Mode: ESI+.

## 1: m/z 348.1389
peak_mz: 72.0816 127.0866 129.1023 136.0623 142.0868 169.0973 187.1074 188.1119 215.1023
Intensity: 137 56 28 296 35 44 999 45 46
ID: C13H22N3O8+; most likely C13H21N3O8 as [M+H]+. No structure assigned. Retention time: 131 s. CE 30.
Ranked candidates for C13H21N3O8 [M+H]+: 44% Asp-Val-Asp, CC(C)C(NC(=O)C(N)CC(=O)O)C(=O)NC(CC(=O)O)C(=O)O; 56% not listed
Peak assignments: 187.1074: C8H15N2O3+; 169.0973: C8H13N2O2+; 127.0866: C6H11N2O+; 72.0816: C4H10N+

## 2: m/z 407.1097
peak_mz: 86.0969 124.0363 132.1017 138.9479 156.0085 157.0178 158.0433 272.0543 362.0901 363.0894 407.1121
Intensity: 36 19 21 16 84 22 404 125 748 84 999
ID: S-adenosylhomocysteine, C14H20N6O5S, [M+Na]+, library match (level 2). SMILES Nc1ncnc2c1ncn2C1OC(CSCCC(N)C(=O)O)C(O)C1O Isomers are not excluded. Retention time: 143 s. CE 30.
Peak assignments: 407.1121: precursor; 362.0901: C13H17N5NaO4S+

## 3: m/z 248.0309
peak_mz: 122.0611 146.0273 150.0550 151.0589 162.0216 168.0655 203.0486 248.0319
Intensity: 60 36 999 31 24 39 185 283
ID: [M+H]+, C8H10NO6P, OP(=O)(O)OCc1cnc(C)c(O)c1C=O, Pyridoxal 5'-phosphate [level 2]. Retention time: 132 s. CE 30.
Peak assignments: 248.0319: precursor; 168.0655: C8H10NO3+; 150.0550: C8H8NO2+; 122.0611: C7H8NO+

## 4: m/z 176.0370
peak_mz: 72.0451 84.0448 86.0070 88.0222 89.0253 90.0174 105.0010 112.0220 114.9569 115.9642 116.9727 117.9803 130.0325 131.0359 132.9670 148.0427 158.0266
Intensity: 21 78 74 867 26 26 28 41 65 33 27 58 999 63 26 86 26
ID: The ion is C6H10NO3S+. Retention time: 155 s. CE 30.
Peak assignments: 148.0427: C5H10NO2S+; 130.0325: C5H8NOS+; 112.0220: C5H6NS+; 88.0222: C3H6NS+; 86.0070: C3H4NS+; 84.0448: C4H6NO+

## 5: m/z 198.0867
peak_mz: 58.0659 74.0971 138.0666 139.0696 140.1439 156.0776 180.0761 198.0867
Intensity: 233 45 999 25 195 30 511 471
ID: C8H12N3O3+; most likely C8H11N3O3 as [M+H]+. No structure assigned. Retention time: 153 s. CE 30.
Ranked candidates for C8H11N3O3 [M+H]+: 49% 3-(2-acetamido-1H-imidazol-5-yl)propanoic acid, CC(=O)Nc1ncc(CCC(=O)O)[nH]1; 51% not listed
Peak assignments: 198.0867: precursor; 138.0666: C6H8N3O+; 58.0659: C3H8N+

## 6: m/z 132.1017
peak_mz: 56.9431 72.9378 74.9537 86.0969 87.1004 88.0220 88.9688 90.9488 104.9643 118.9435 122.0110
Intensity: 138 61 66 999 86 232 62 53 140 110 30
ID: C6H14NO2+; most likely C6H13NO2 as [M+H]+. No structure assigned. Retention time: 171 s. CE 30.
Ranked candidates for C6H13NO2 [M+H]+: 35% Leucine, CC(C)CC(N)C(=O)O; 7% Isoleucine, CCC(C)C(N)C(=O)O; 58% not listed
Peak assignments: 86.0969: C5H12N+

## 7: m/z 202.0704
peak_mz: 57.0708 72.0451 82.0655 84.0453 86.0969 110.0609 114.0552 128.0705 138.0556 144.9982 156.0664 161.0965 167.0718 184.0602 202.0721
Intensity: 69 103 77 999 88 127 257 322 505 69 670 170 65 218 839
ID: The ion is C8H12NO5+. Class: Carboxylic acids and derivatives. Retention time: 161 s. CE 30.
Ranked candidates for C8H13NO6 [M+H-H2O]+: 18% 2-(1-carboxyethylamino)pentanedioic acid, CC(NC(CCC(=O)O)C(=O)O)C(=O)O; 82% not listed
Peak assignments: 202.0721: precursor; 184.0602: C8H10NO4+; 156.0664: C7H10NO3+; 138.0556: C7H8NO2+; 128.0705: C6H10NO2+; 114.0552: C5H8NO2+; 110.0609: C6H8NO+; 86.0969: C5H12N+; 84.0453: C4H6NO+; 82.0655: C5H8N+; 72.0451: C3H6NO+; 57.0708: C4H9+

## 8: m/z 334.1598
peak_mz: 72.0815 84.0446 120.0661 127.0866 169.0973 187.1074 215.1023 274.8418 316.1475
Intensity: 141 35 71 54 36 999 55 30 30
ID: C13H24N3O7+; most likely C13H23N3O7 as [M+H]+. No structure assigned. Retention time: 161 s. CE 30.
Ranked candidates for C13H23N3O7 [M+H]+: 48% Asp-Val-Thr, CC(C)C(NC(=O)C(N)CC(=O)O)C(=O)NC(C(=O)O)C(C)O; 52% not listed
Peak assignments: 187.1074: C8H15N2O3+; 127.0866: C6H11N2O+; 120.0661: C4H10NO3+; 72.0815: C4H10N+

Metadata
Source: Homo sapiens
Mass spectrometer: Agilent 6545 QTOF
Extract: 80% methanol
Genotype: KDM2B knockdown (shKDM2B)
Strain: MDA-MB-231
Material: breast cancer cells
Sample: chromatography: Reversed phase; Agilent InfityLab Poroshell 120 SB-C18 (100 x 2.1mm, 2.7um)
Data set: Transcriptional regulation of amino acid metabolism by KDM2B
